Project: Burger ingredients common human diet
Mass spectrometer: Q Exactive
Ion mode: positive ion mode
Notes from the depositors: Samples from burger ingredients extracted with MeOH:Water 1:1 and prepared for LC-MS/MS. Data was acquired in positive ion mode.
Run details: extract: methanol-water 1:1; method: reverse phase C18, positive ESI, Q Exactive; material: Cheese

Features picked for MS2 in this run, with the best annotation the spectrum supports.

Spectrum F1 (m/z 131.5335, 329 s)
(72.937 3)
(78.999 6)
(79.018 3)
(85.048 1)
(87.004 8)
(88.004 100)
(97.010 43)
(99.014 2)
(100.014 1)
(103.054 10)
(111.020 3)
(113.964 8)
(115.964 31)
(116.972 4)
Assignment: Unknown.

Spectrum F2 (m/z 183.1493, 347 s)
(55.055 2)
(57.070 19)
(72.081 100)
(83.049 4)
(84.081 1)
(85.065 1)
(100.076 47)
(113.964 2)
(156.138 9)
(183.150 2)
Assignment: Fragments: 156.138 C9H18NO+, 100.076 C5H10NO+, 72.081 C4H10N+, 57.070 C4H9+. The ion is C10H19N2O+. (p = 1.00)

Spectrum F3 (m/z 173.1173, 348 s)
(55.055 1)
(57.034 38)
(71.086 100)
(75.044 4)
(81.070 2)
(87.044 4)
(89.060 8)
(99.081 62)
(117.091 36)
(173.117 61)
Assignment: The ion is C9H17O3+. (p = 1.00)

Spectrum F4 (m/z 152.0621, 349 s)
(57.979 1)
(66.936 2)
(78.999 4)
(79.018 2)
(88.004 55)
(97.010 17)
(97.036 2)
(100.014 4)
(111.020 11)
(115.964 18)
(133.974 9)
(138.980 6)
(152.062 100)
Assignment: No annotation.

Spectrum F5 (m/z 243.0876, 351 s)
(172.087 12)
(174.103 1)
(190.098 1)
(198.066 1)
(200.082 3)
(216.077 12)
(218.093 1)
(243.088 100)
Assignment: Neutral formula C12H10N4O2 ([M+H]+); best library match lumichrome, SMILES c1c(C)c(C)cc2nc3[nH]c(=O)[nH]c(=O)c3nc12. Stereochemistry is not determined. Compound class: Pteridines and derivatives.

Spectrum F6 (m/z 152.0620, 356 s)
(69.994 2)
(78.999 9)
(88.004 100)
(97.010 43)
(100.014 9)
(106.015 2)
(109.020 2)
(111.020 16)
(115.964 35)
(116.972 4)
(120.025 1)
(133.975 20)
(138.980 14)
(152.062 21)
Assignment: No confident match or formula.

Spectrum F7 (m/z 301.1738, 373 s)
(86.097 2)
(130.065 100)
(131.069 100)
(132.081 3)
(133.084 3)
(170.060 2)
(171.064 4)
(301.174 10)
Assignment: No confident match or formula.

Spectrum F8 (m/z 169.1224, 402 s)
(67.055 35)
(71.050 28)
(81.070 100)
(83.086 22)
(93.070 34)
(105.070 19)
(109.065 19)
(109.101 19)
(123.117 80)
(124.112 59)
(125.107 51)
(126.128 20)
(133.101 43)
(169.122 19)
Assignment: Fragments: 133.101 C10H13+, 123.117 C9H15+, 81.070 C6H9+, 67.055 C5H7+. The ion is C10H17O2+. (p = 1.00)

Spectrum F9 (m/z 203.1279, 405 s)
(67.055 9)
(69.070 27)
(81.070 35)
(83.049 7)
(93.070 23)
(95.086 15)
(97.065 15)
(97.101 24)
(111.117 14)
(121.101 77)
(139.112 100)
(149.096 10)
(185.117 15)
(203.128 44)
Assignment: C10H18O4, seen as [M+H]+. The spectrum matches Sebacic acid, O=C(O)CCCCCCCCC(=O)O (MSI level 2). Lipid shorthand: FA 10:1;O2. (Lipids and lipid-like molecules > Fatty Acyls)

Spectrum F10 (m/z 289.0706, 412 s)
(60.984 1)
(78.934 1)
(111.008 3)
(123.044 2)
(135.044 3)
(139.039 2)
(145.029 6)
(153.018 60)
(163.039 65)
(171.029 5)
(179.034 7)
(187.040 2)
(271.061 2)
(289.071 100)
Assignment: Fragments: 179.034 C9H7O4+, 163.039 C9H7O3+, 153.018 C7H5O4+, 145.029 C9H5O2+. [M+H]+, C15H12O6, O=C1CC(c2ccc(O)c(O)c2)Oc2cc(O)cc(O)c21, Eriodictyol [level 2] Could also be O=C1c2cc(O)cc(O)c2OCC1c1ccc(O)c(O)c1. (Phenylpropanoids and polyketides > Flavonoids)

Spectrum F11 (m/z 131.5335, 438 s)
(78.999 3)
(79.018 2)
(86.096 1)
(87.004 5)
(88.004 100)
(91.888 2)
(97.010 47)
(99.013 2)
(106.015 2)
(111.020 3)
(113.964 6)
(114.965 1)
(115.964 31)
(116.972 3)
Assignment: No confident match or formula.

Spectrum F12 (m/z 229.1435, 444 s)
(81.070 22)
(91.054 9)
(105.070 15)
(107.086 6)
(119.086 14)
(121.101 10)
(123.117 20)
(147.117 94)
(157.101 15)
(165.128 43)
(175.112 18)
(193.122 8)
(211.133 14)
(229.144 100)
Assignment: Main product ions: 165.128 C11H17O+, 147.117 C11H15+. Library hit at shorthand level: FA 12:2;O2 | C12H20O4 | [M+H]+. Only the carbons, unsaturation and extra oxygens of the chain are known. Belongs to fatty acid.

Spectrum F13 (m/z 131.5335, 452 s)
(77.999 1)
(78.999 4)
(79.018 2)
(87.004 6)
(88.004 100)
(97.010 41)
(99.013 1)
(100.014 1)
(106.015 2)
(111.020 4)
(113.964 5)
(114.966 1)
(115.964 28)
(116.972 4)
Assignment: Unknown.

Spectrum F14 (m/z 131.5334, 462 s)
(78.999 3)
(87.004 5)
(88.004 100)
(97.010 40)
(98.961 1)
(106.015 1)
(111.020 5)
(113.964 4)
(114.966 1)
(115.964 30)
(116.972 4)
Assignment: No confident match or formula.

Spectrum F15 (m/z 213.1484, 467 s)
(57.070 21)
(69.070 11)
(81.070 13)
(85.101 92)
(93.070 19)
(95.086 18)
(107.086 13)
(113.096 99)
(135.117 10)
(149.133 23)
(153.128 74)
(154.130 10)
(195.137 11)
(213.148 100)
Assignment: The ion is C12H21O3+. (p = 0.99)

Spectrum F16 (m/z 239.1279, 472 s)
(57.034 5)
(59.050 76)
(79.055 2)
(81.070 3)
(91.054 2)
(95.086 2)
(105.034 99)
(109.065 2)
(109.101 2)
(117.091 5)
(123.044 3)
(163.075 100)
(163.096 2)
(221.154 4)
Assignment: Likely formula C13H18O4 ([M+H]+, ion C13H19O4+). (p = 0.97).
Chance of each structure for C13H18O4 [M+H]+: 2-[2-(2-methoxyethoxy)ethoxy]-1-phenylethanone, COCCOCCOCC(=O)c1ccccc1: 14%; 1-(2-hydroxypropoxy)propan-2-yl benzoate, CC(O)COCC(C)OC(=O)c1ccccc1: 9%; none of these: 77%

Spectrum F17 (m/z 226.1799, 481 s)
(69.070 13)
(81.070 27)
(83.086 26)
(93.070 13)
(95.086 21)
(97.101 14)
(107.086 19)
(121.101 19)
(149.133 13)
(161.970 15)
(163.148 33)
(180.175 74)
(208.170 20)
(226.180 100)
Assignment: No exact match. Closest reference: FA 13:1;O2 ([M+H-H2O]+ 227.1642), shifted by -0.9840 (+HN -O). (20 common, 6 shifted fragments) Ion formula C13H24NO2+. The formula is firmer than the structure.

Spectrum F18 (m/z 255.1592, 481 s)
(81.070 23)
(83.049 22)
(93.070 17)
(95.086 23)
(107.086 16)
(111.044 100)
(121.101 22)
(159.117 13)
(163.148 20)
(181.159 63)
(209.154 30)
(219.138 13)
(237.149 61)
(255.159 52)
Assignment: The ion is C14H23O4+. (p = 1.00)

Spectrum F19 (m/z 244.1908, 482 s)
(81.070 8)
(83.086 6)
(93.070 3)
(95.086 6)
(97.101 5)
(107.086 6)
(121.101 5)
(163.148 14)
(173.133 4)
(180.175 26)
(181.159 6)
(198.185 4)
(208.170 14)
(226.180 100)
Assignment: Assigned ions: 226.180 C13H24NO2+, 208.170 C13H22NO+, 180.175 C12H22N+, 163.148 C12H19+. Likely formula C13H25NO3 ([M+H]+, ion C13H26NO3+). Class: Fatty Acyls. (p = 0.99).
Chance of each structure for C13H25NO3 [M+H]+: 13-amino-13-oxotridecanoic acid, NC(=O)CCCCCCCCCCCC(=O)O (in silico): 21%; none of these: 79%

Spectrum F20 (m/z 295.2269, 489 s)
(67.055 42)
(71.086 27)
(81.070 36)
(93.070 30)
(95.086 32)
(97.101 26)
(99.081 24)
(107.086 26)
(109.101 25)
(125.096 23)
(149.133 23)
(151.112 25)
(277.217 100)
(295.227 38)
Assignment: Peaks explained: 277.217 C18H29O2+, 67.055 C5H7+. The ion is C18H31O3+. (p = 1.00)

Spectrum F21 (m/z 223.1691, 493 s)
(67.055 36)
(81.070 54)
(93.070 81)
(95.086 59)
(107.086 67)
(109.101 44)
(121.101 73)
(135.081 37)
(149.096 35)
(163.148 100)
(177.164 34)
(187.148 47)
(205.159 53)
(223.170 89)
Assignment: The ion is C14H23O2+. (p = 1.00)

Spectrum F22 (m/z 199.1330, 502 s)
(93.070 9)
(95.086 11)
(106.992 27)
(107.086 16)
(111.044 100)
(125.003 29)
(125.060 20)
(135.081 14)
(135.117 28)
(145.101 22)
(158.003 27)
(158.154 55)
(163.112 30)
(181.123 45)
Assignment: Likely formula C11H18O3 ([M+H]+, ion C11H19O3+). (p = 0.93)

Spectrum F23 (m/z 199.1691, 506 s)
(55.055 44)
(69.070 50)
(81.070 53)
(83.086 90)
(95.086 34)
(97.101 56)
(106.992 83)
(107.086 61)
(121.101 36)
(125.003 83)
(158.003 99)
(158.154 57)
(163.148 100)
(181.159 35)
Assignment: The ion is C12H23O2+. (p = 1.00)

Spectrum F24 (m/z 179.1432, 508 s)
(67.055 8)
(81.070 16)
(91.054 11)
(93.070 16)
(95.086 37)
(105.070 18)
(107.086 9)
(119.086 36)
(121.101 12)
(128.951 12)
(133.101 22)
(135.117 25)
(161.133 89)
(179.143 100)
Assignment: Main product ions: 161.133 C12H17+, 119.086 C9H11+, 95.086 C7H11+. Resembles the [M+H-2H2O]+ spectrum of 10-Hydroxydecanoic acid (O=C(O)CCCCCCCCCO, m/z 153.1274); the precursor differs by +C2H2. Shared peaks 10, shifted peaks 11. That gives C12H19O+. Likely change: C2H2 more (two carbons and a double bond). The formula is firmer than the structure.

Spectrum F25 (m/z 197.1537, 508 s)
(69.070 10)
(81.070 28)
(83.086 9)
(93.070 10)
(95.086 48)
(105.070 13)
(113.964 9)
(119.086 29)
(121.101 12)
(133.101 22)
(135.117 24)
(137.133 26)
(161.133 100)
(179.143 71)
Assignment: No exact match. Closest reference: 10-Hydroxydecanoic acid, O=C(O)CCCCCCCCCO ([M+H-H2O]+ 171.1380), shifted by +26.0157 (+C2H2). 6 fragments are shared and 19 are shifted. That gives C12H21O2+. Reads as C2H2 more (two carbons and a double bond). Treat the relationship as a lead only.

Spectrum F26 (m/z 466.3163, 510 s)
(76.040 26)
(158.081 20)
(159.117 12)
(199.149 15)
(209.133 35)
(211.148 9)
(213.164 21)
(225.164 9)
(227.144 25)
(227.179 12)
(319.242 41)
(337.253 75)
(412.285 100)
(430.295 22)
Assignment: [M+H]+ of glycocholic acid (C26H43NO6); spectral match. CC(CCC(=O)NCC(=O)O)C1CCC2C3C(O)CC4CC(O)CCC4(C)C3CC(O)C12C A positional isomer or stereoisomer could give the same spectrum. Compound class: Steroids and steroid derivatives.

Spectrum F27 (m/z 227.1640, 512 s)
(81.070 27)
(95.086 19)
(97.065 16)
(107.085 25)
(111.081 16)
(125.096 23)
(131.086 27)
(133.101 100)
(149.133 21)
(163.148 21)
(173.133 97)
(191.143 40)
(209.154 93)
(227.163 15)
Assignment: Fragment formulas: 209.154 C13H21O2+, 173.133 C13H17+, 133.101 C10H13+. The ion is C13H23O3+. (p = 1.00)

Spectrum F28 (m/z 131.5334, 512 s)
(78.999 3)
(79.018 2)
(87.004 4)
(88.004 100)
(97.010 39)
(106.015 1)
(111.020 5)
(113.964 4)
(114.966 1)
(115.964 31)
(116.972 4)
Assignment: Not annotated.

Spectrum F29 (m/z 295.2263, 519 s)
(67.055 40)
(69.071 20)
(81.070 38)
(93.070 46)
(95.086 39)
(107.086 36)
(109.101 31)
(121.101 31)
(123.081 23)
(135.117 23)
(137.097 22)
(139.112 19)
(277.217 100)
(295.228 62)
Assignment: The ion is C18H31O3+. (p = 1.00)

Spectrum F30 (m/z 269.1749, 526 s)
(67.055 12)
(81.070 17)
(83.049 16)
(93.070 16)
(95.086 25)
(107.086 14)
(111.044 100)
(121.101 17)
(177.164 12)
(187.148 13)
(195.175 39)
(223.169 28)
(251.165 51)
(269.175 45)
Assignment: Fragments: 251.165 C15H23O3+, 111.044 C6H7O2+. The ion is C15H25O4+. (p = 0.99)

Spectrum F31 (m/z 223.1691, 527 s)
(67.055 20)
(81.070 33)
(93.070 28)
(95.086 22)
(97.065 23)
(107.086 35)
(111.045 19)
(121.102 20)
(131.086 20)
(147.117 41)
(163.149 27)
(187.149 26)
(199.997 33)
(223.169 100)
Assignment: Peaks explained: 147.117 C11H15+, 107.086 C8H11+, 81.070 C6H9+. The ion is C14H23O2+. (p = 0.99) May be an in-source fragment of F30.

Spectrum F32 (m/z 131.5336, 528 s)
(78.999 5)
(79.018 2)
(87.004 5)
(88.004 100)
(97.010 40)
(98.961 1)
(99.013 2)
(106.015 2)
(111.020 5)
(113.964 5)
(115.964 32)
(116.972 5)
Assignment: Not annotated.

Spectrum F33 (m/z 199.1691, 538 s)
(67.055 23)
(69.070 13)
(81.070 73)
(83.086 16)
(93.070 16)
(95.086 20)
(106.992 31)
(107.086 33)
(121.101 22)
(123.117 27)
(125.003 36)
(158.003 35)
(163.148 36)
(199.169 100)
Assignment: Assigned ions: 163.148 C12H19+, 81.070 C6H9+. The ion is C12H23O2+. (p = 1.00)
